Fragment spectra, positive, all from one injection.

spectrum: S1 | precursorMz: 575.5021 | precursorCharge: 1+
575.5020 / 1.00 C37H67O4+ (precursor)
81.0703 / 0.85 C6H9+
67.0548 / 0.84 C5H7+
95.0858 / 0.75 C7H11+
57.0705 / 0.54 C4H9+
71.0861 / 0.37 C5H11+
69.0704 / 0.33 C5H9+
109.1013 / 0.28 C8H13+
55.0549 / 0.26 C4H7+
83.0859 / 0.25 C6H11+
79.0547 / 0.20 C6H7+
93.0702 / 0.18 C7H9+
85.1016 / 0.17 C6H13+
123.1169 / 0.14 C9H15+
97.1014 / 0.13 C7H13+
239.2367 / 0.12 C16H31O+
107.0855 / 0.11 C8H11+
91.0546 / 0.10 C7H7+
121.1012 / 0.08 C9H13+
105.0700 / 0.07 C8H9+
263.2361 / 0.07
119.0856 / 0.05 C9H11+
//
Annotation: Composition C37H67O4+; not identified further. Elutes at 216 s.

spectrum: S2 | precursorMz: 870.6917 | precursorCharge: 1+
184.0731 / 1.00 C5H15NO4P+
86.0968 / 0.30 C5H12N+
124.9997 / 0.21 C2H6O4P+
67.0548 / 0.05 C5H7+
81.0703 / 0.05 C6H9+
185.0766 / 0.04
//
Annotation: Level 3: PC 42:2 | C50H96NO8P | [M+H]+. Elutes at 218 s.

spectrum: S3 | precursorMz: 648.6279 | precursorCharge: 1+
264.2679 / 1.00
82.0656 / 0.19 C5H8N+
265.2716 / 0.15
184.0731 / 0.13
282.2785 / 0.11
252.2679 / 0.08
67.0548 / 0.07 C5H7+
79.0547 / 0.06 C6H7+
630.6174 / 0.06 C42H80NO2+
81.0703 / 0.05 C6H9+
93.0702 / 0.05 C7H9+
69.0705 / 0.05 C5H9+
95.0858 / 0.05 C7H11+
56.0502 / 0.05 C3H6N+
96.0811 / 0.04 C6H10N+
55.0549 / 0.04 C4H7+
//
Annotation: [M+H]+ of Cer 18:1;O2/24:1, C42H81NO3 (rule-based lipid annotation). Elutes at 218 s.

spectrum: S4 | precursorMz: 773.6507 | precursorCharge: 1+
184.0731 / 1.00 C5H15NO4P+
86.0968 / 0.26 C5H12N+
124.9998 / 0.19 C2H6O4P+
60.0814 / 0.05 C3H10N+
95.0858 / 0.05 C7H11+
631.5611 / 0.05
81.0703 / 0.05 C6H9+
67.0548 / 0.04 C5H7+
185.0767 / 0.04
//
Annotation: Level 3: SM 39:1;O2 | C44H89N2O6P | [M+H]+. Elutes at 218 s.

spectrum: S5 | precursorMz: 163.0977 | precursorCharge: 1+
163.0977 / 1.00 C8H11N4+ (precursor)
122.0713 / 0.54 C6H8N3+
54.0345 / 0.41 C3H4N+
81.0452 / 0.38 C4H5N2+
82.0530 / 0.31
123.0553 / 0.29
123.0795 / 0.27 C6H9N3+•
83.0607 / 0.25 C4H7N2+
103.0393 / 0.23
124.0870 / 0.22 C6H10N3+
60.0814 / 0.18
121.0638 / 0.15 C6H7N3+•
136.0868 / 0.15 C7H10N3+
148.0867 / 0.15
85.0288 / 0.15
107.0605 / 0.14 C6H7N2+
95.0607 / 0.13 C5H7N2+
120.0557 / 0.13 C6H6N3+
161.0819 / 0.12
140.0817 / 0.11
105.0700 / 0.10
91.0543 / 0.09
//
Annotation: Composition C8H11N4+; not identified further. Elutes at 220 s.

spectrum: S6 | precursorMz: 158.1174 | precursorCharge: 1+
112.1122 / 1.00 C7H14N+
86.0968 / 0.69 C5H12N+
72.0813 / 0.53 C4H10N+
158.1173 / 0.38 C8H16NO2+ (precursor)
56.0502 / 0.31 C3H6N+
70.0657 / 0.25 C4H8N+
69.0704 / 0.25 C5H9+
102.0552 / 0.21 C4H8NO2+
112.0759 / 0.17 C6H10NO+
116.0707 / 0.16 C5H10NO2+
102.0916 / 0.14 C5H12NO+
118.0864 / 0.12 C5H12NO2+
114.0915 / 0.10 C6H12NO+
55.0549 / 0.08 C4H7+
98.0603 / 0.07 C5H8NO+
115.9641 / 0.07
130.1226 / 0.07 C7H16NO+
57.0705 / 0.07 C4H9+
113.1154 / 0.06
84.0811 / 0.06 C5H10N+
84.0448 / 0.06 C4H6NO+
72.0450 / 0.06 C3H6NO+
//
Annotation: C8H16NO2+; most likely C8H15NO2 as [M+H]+. No structure assigned. Elutes at 220 s.
Possible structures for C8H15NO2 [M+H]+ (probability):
  2-(ethenylamino)-4-methylpentanoic acid, C=CNC(CC(C)C)C(=O)O (0.13)
  2-methyl-4-(2-methylpropyl)-1,3-oxazolidin-5-one, CC(C)CC1NC(C)OC1=O (0.04)
  none of these (0.83)

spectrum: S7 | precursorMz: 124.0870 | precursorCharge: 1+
124.0869 / 1.00 C6H10N3+ (precursor)
80.0499 / 0.18 C5H6N+
83.0607 / 0.08 C4H7N2+
96.0446 / 0.06
70.0837 / 0.03
84.0448 / 0.03
107.0607 / 0.02 C6H7N2+
122.0714 / 0.02
68.0501 / 0.02 C4H6N+
105.0702 / 0.01
84.0559 / 0.01 C3H6N3+
106.0287 / 0.01
82.0656 / 0.01 C5H8N+
56.0501 / 0.01 C3H6N+
//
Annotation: Composition C6H10N3+; not identified further. Elutes at 222 s.

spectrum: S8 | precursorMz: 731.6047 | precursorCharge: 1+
184.0731 / 1.00 C5H15NO4P+
86.0968 / 0.27 C5H12N+
124.9998 / 0.20 C2H6O4P+
60.0814 / 0.05 C3H10N+
//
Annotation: SM 36:1;O2, C41H83N2O6P, [M+H]+; sphingomyelin by its class-specific fragments. Sum composition; the individual chains are not resolved. Elutes at 223 s.

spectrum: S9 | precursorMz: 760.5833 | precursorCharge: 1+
184.0731 / 1.00 C5H15NO4P+
86.0968 / 0.27 C5H12N+
124.9998 / 0.20 C2H6O4P+
60.0814 / 0.06 C3H10N+
185.0766 / 0.05
//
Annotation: Level 3: PC 34:1 | C42H82NO8P | [M+H]+. Elutes at 225 s.

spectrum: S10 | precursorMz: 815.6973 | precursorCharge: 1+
184.0731 / 1.00 C5H15NO4P+
86.0968 / 0.27 C5H12N+
124.9997 / 0.20 C2H6O4P+
185.0767 / 0.06
60.0814 / 0.05 C3H10N+
//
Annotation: Level 3: SM 42:1;O2 | C47H95N2O6P | [M+H]+. Only the total of carbons and double bonds is known. Elutes at 226 s.

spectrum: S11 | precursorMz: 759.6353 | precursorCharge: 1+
184.0730 / 1.00 C5H15NO4P+
86.0968 / 0.27 C5H12N+
124.9997 / 0.19 C2H6O4P+
60.0814 / 0.05 C3H10N+
//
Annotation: sphingomyelin; SM 38:1;O2; C43H87N2O6P; [M+H]+. Elutes at 226 s.

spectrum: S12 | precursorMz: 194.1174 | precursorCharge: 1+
194.1172 / 1.00 C11H16NO2+ (precursor)
135.0439 / 0.80 C8H7O2+
58.0658 / 0.23 C3H8N+
107.0492 / 0.15 C7H7O+
120.0808 / 0.10 C8H10N+
136.0472 / 0.07
138.0659 / 0.06
89.0599 / 0.05
105.0699 / 0.05 C8H9+
148.0759 / 0.04 C9H10NO+
81.0341 / 0.04 C5H5O+
153.0407 / 0.04
136.0868 / 0.04
93.0703 / 0.04 C7H9+
81.0702 / 0.04 C6H9+
151.0973 / 0.04
79.0546 / 0.03 C6H7+
95.0495 / 0.03 C6H7O+
192.1373 / 0.03
//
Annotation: Composition C11H16NO2+; not identified further. Elutes at 227 s.

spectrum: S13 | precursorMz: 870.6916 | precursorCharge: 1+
184.0731 / 1.00 C5H15NO4P+
86.0968 / 0.31 C5H12N+
124.9997 / 0.21 C2H6O4P+
81.0703 / 0.07 C6H9+
67.0548 / 0.06 C5H7+
95.0858 / 0.05 C7H11+
277.2153 / 0.04
//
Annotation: Level 3: PC 42:2 | C50H96NO8P | [M+H]+. Elutes at 229 s.

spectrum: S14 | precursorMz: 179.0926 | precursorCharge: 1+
137.0820 / 1.00 C6H9N4+
95.0606 / 0.35 C5H7N2+
119.0492 / 0.27
179.0933 / 0.22 C8H11N4O+ (precursor)
116.9721 / 0.18
91.0545 / 0.17
68.0501 / 0.17 C4H6N+
136.0868 / 0.16 C7H10N3+
110.0716 / 0.14 C5H8N3+
88.0219 / 0.14
58.0658 / 0.13 C3H8N+
139.9876 / 0.11
120.0554 / 0.10
96.0560 / 0.10 C4H6N3+
132.0808 / 0.10
122.0711 / 0.09 C6H8N3+
69.0452 / 0.09 C3H5N2+
97.0400 / 0.08 C4H5N2O+
138.1018 / 0.08
97.0761 / 0.07 C5H9N2+
70.0656 / 0.07 C4H8N+
56.0137 / 0.07 C2H2NO+
//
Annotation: Composition C8H11N4O+; not identified further. Elutes at 230 s.

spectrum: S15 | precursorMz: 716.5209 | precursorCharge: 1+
575.5023 / 1.00
576.5054 / 0.39
81.0703 / 0.39 C6H9+
95.0858 / 0.35 C7H11+
67.0548 / 0.31 C5H7+
57.0706 / 0.23 C4H9+
71.0860 / 0.16 C5H11+
109.1013 / 0.13 C8H13+
69.0704 / 0.11 C5H9+
79.0547 / 0.10 C6H7+
85.1016 / 0.09 C6H13+
83.0859 / 0.09 C6H11+
577.5110 / 0.08
55.0550 / 0.08 C4H7+
93.0702 / 0.08 C7H9+
123.1168 / 0.05 C9H15+
97.1014 / 0.05 C7H13+
91.0546 / 0.05 C7H7+
306.2794 / 0.04 C20H36NO+
107.0857 / 0.04 C8H11+
//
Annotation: Lipid: PE 34:2 (C39H74NO8P, [M+H]+). Elutes at 231 s.

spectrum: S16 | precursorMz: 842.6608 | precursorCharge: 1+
184.0731 / 1.00 C5H15NO4P+
86.0968 / 0.28 C5H12N+
124.9997 / 0.20 C2H6O4P+
60.0814 / 0.06 C3H10N+
//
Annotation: PC 40:2, C48H92NO8P, [M+H]+; phosphatidylcholine by its class-specific fragments. Elutes at 231 s.

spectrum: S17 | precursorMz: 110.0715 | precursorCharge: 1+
110.0713 / 1.00 C5H8N3+ (precursor)
69.0452 / 0.19 C3H5N2+
88.0045 / 0.17
68.0500 / 0.13 C4H6N+
97.0096 / 0.08
70.0656 / 0.07 C4H8N+
83.0606 / 0.06 C4H7N2+
82.0655 / 0.05
87.0045 / 0.04
89.0023 / 0.04
93.0449 / 0.03 C5H5N2+
83.0495 / 0.03
55.0548 / 0.02 C4H7+
108.0558 / 0.02
67.0548 / 0.02
70.0293 / 0.02
56.0501 / 0.01 C3H6N+
80.0498 / 0.01
65.0391 / 0.01
98.0076 / 0.01
108.0805 / 0.01
//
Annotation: Composition C5H8N3+; not identified further. Elutes at 231 s.

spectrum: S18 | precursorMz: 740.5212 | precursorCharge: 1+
599.5023 / 1.00
313.2728 / 0.48
67.0548 / 0.41 C5H7+
600.5052 / 0.40
91.0545 / 0.38 C7H7+
95.0858 / 0.37 C7H11+
57.0706 / 0.35 C4H9+
81.0703 / 0.35 C6H9+
601.5155 / 0.31
71.0860 / 0.24 C5H11+
79.0547 / 0.23 C6H7+
93.0701 / 0.21 C7H9+
105.0700 / 0.19 C8H9+
69.0704 / 0.17 C5H9+
55.0549 / 0.15 C4H7+
119.0856 / 0.14 C9H11+
109.1013 / 0.13 C8H13+
85.1015 / 0.13 C6H13+
83.0859 / 0.12 C6H11+
133.1012 / 0.10 C10H13+
314.2765 / 0.08
203.1785 / 0.08
//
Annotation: Fragments are those of a phosphatidylethanolamine. Mass fits PE 36:4, C41H74NO8P, as [M+H]+. Elutes at 231 s.

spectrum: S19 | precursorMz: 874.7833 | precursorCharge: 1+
184.0731 / 1.00 C9H12O4+•
67.0548 / 0.83 C5H7+
81.0703 / 0.81 C6H9+
95.0858 / 0.75 C7H11+
575.5023 / 0.55
577.5167 / 0.46
601.5173 / 0.42
69.0704 / 0.35 C5H9+
576.5053 / 0.33
93.0702 / 0.29 C7H9+
83.0859 / 0.29 C6H11+
86.0968 / 0.29 C5H12N+
109.1012 / 0.28 C8H13+
79.0546 / 0.28 C6H7+
71.0860 / 0.27 C5H11+
124.9997 / 0.20
121.1012 / 0.17 C9H13+
97.1014 / 0.16 C7H13+
578.5203 / 0.16
91.0545 / 0.16 C7H7+
602.5208 / 0.16
107.0857 / 0.14 C8H11+
//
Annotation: Formula only (level 4): ion C55H104NO6+; adduct uncertain. Elutes at 232 s.

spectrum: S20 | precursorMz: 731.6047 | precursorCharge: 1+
184.0730 / 1.00 C5H15NO4P+
86.0968 / 0.29 C5H12N+
124.9997 / 0.21 C2H6O4P+
57.0705 / 0.06 C4H9+
60.0814 / 0.05 C3H10N+
589.5147 / 0.05
67.0548 / 0.05 C5H7+
185.0764 / 0.04
81.0703 / 0.04 C6H9+
//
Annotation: Fragments are those of a sphingomyelin. Mass fits SM 36:1;O2, C41H83N2O6P, as [M+H]+. Sum composition; the individual chains are not resolved. Elutes at 235 s.

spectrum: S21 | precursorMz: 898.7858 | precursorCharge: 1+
67.0548 / 1.00 C5H7+
81.0703 / 1.00 C6H9+
95.0858 / 0.82 C7H11+
601.5174 / 0.71
599.5026 / 0.49 C39H67O4+
93.0702 / 0.49 C7H9+
69.0704 / 0.44 C5H9+
184.0732 / 0.42 C9H12O4+•
79.0547 / 0.37 C6H7+
109.1013 / 0.30 C8H13+
600.5058 / 0.29
83.0859 / 0.25 C6H11+
91.0545 / 0.25 C7H7+
107.0857 / 0.24 C8H11+
602.5211 / 0.24
615.4960 / 0.23
121.1012 / 0.22 C9H13+
277.2155 / 0.22
603.5318 / 0.20
135.1168 / 0.19 C10H15+
105.0701 / 0.18 C8H9+
71.0861 / 0.16 C5H11+
//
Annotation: Level 4: C57H104NO6+. Elutes at 235 s.

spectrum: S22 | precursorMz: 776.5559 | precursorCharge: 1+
184.0731 / 1.00 C5H15NO4P+
86.0968 / 0.28 C5H12N+
124.9998 / 0.21 C2H6O4P+
385.2727 / 0.16 C18H42O6P+
91.0546 / 0.12 C7H7+
67.0548 / 0.11 C5H7+
79.0547 / 0.09 C6H7+
81.0703 / 0.09 C6H9+
95.0858 / 0.08 C7H11+
185.0768 / 0.08
637.5178 / 0.07 C35H74O7P+
93.0701 / 0.07 C7H9+
105.0701 / 0.06 C8H9+
57.0705 / 0.06 C4H9+
60.0814 / 0.05 C3H10N+
386.2763 / 0.05
55.0550 / 0.05 C4H7+
392.2914 / 0.05
69.0705 / 0.05 C5H9+
387.2879 / 0.05
//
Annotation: Composition C45H79NO7P+; not identified further. Likely class: Glycerophospholipids. Elutes at 235 s.

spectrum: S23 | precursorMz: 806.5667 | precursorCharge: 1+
184.0731 / 1.00 C5H15NO4P+
86.0968 / 0.32 C5H12N+
124.9998 / 0.23 C2H6O4P+
185.0766 / 0.10
60.0814 / 0.06 C3H10N+
292.2991 / 0.05
81.0704 / 0.04 C6H9+
98.9844 / 0.04 H4O4P+
67.0548 / 0.04 C5H7+
//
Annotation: Level 3: PC 38:6 | C46H80NO8P | [M+H]+. Elutes at 236 s.

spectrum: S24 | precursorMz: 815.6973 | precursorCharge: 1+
184.0731 / 1.00 C5H15NO4P+
86.0968 / 0.25 C5H12N+
124.9997 / 0.18 C2H6O4P+
185.0766 / 0.06
60.0814 / 0.05 C3H10N+
//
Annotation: Lipid: SM 42:1;O2 (C47H95N2O6P, [M+H]+). Elutes at 236 s.

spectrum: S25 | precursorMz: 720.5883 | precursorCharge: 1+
184.0731 / 1.00 C5H15NO4P+
86.0968 / 0.30 C5H12N+
124.9998 / 0.21 C2H6O4P+
282.2784 / 0.12
578.5176 / 0.11
577.5136 / 0.08
81.0703 / 0.07 C6H9+
67.0548 / 0.07 C5H7+
95.0858 / 0.07 C7H11+
57.0705 / 0.06 C4H9+
60.0814 / 0.06 C3H10N+
292.2993 / 0.05
185.0767 / 0.05
71.0860 / 0.04 C5H11+
69.0704 / 0.04 C5H9+
//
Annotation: Lipid: PC O-32:0 (C40H82NO7P, [M+H]+). Elutes at 236 s.

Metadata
MS platform: Q Exactive Plus
Run details: method: C8 column, positive mode, Q Exactive Plus; run type: pooled QC
Title: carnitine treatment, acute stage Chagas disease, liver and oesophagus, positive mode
Keywords: Chagas disease, treatment, carnitine, benznidazole, liver, oesophagus
